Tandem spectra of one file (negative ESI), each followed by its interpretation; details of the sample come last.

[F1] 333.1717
strong (>30%): 333.171 [precursor]
medium (5-30%): 245.191 [C17H25O-] 289.181 [C18H25O3-]
weak (<5%): 307.087 289.076 135.045 [C8H7O2-] 263.202 94.925 113.024 [C5H5O3-] 174.956 75.008 [C2H3O3-] 130.966 85.029 [C4H5O2-] 253.053
Annotation?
The ion is C19H25O5-. Estimated probability 0.93. CE 30.

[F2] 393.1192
strong (>30%): 177.040 [C6H9O6-] 393.119 [precursor]
medium (5-30%): 171.081 [C12H11O-] 278.853 113.023 [C5H5O3-] 195.050 [C6H11O7-] 215.071 [C13H11O3-]
weak (<5%): 358.027 178.043 217.086 [C13H13O3-] 129.018
Which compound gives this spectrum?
C19H21O9-; most likely C19H22O9 as [M-H]-. No structure assigned. Estimated probability 0.90. CE 20.

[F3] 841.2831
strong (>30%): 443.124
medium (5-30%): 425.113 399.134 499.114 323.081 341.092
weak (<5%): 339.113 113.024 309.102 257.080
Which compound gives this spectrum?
No confident match or formula. CE 30.

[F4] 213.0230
strong (>30%): 213.023 [precursor]
medium (5-30%): 133.066 [C9H9O-]
weak (<5%): 168.989 79.957 169.123
What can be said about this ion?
C9H9O4S-; most likely C9H10O4S as [M-H]-. No structure assigned. Likely class: Organic sulfuric acids and derivatives. Estimated probability 0.91. CE 10.
Ranked candidates for C9H10O4S [M-H]-: 0.09 chavicol hydrogen sulfate, C=CCc1ccc(OS(=O)(=O)O)cc1; 0.08 CC1Cc2c(O)ccc(S(=O)(=O)O)c21; 0.83 something else

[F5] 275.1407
strong (>30%): 257.130 [C15H17N2O2-]
medium (5-30%): 242.106 [C14H14N2O2-•] 136.077 [C8H10NO-] 228.090 [C13H12N2O2-•] 214.124 [C14H16NO-] 203.095 [C12H13NO2-•] 152.072 [C8H10NO2-] 161.072 [C9H9N2O-] 138.056 [C7H8NO2-] 95.050 [C6H7O-] 232.134 [C14H18NO2-]
weak (<5%): 112.985 134.061 125.024
What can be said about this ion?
C15H19N2O3-; most likely C15H20N2O3 as [M-H]-. No structure assigned. Estimated probability 0.76. CE 30.

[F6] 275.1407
strong (>30%): 257.130 [C15H17N2O2-] 275.141 [precursor]
weak (<5%): 152.072 [C8H10NO2-] 232.135 112.985
Which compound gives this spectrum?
C15H19N2O3-; most likely C15H20N2O3 as [M-H]-. No structure assigned. Estimated probability 0.77. CE 10.

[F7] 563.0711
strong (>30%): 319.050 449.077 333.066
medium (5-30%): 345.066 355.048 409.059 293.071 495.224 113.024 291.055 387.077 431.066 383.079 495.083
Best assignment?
Not annotated. CE 30.

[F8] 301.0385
strong (>30%): 206.058 [C11H10O4-•]
medium (5-30%): 162.068 [C10H10O2-•] 79.957 221.081 [C12H13O4-] 207.061 161.060 [C10H9O2-]
weak (<5%): 121.029
Best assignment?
C12H13O7S-; most likely C12H14O7S as [M-H]-. No structure assigned. Estimated probability 0.98. CE 50.
Ranked candidates for C12H14O7S [M-H]-: 0.39 COc1cc(CC2CCC(=O)O2)ccc1OS(=O)(=O)O; 0.11 COc1ccc(CC2CCC(=O)O2)cc1OS(=O)(=O)O; 0.50 something else

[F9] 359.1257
strong (>30%): 315.135 [C17H19N2O4-] 243.114 [C14H15N2O2-]
medium (5-30%): 271.145 [C16H19N2O2-] 146.061 [C9H8NO-] 287.139 [C16H19N2O3-] 124.077 [C7H10NO-] 243.150 [C15H19N2O-] 215.119 [C13H15N2O-] 150.092 [C9H12NO-] 148.077 [C9H10NO-]
weak (<5%): 297.125 [C17H17N2O3-] 113.024 [C5H5O3-] 147.069 269.128
What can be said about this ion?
C18H19N2O6-; most likely C18H20N2O6 as [M-H]-. No structure assigned. Likely class: Tetrapyrroles and derivatives. Estimated probability 0.98. CE 30.
Ranked candidates for C18H20N2O6 [M-H]-: 0.12 CC1=C(CCC(=O)O)C(=Cc2[nH]c(C=O)c(C)c2CCC(=O)O)NC1=O (in silico); 0.88 something else

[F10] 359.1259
strong (>30%): 243.114 [C14H15N2O2-] 146.061 [C9H8NO-] 271.146 [C16H19N2O2-] 124.077 [C7H10NO-] 150.092 [C9H12NO-]
medium (5-30%): 215.119 [C13H15N2O-] 148.077 [C9H10NO-] 315.135 [C17H19N2O4-] 243.150 [C15H19N2O-] 241.098 [C14H13N2O2-] 59.014 [C2H3O2-] 121.053 147.069 122.061 [C7H8NO-]
What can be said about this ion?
C18H19N2O6-; most likely C18H20N2O6 as [M-H]-. No structure assigned. Estimated probability 0.98. CE 40.

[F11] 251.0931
strong (>30%): 251.093 [precursor]
medium (5-30%): 207.103 [C12H15O3-] 127.051
weak (<5%): 236.101 163.113 [C11H15O-] 189.092 [C12H13O2-] 136.894 183.102 207.048 168.038 207.139 139.908
Best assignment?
C13H15O5-; most likely C13H16O5 as [M-H]-. No structure assigned. Estimated probability 0.90. CE 15.
Ranked candidates for C13H16O5 [M-H]-: 0.08 2-butyl-5-methoxyisophthalic acid, CCCCc1c(C(=O)O)cc(OC)cc1C(=O)O; 0.04 CC12CCC(=O)C(C(=O)O)=C1CC(C(=O)O)CC2 (in silico); 0.88 something else

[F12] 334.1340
strong (>30%): 162.023 [C5H8NO3S-] 143.090 [C8H15S-] 84.045 [C4H6NO-] 205.090 [C9H17O3S-] 334.134 [precursor]
medium (5-30%): 266.109 128.035 [C5H6NO3-] 171.103 [C9H15O3-] 255.066 174.956 124.007 [C2H6NO3S-] 146.961
weak (<5%): 79.957
What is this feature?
C14H24NO6S-; most likely C14H25NO6S as [M-H]-. No structure assigned. Likely class: Carboxylic acids and derivatives. Estimated probability 0.98. CE 30.

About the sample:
Study organism: Homo sapiens
Data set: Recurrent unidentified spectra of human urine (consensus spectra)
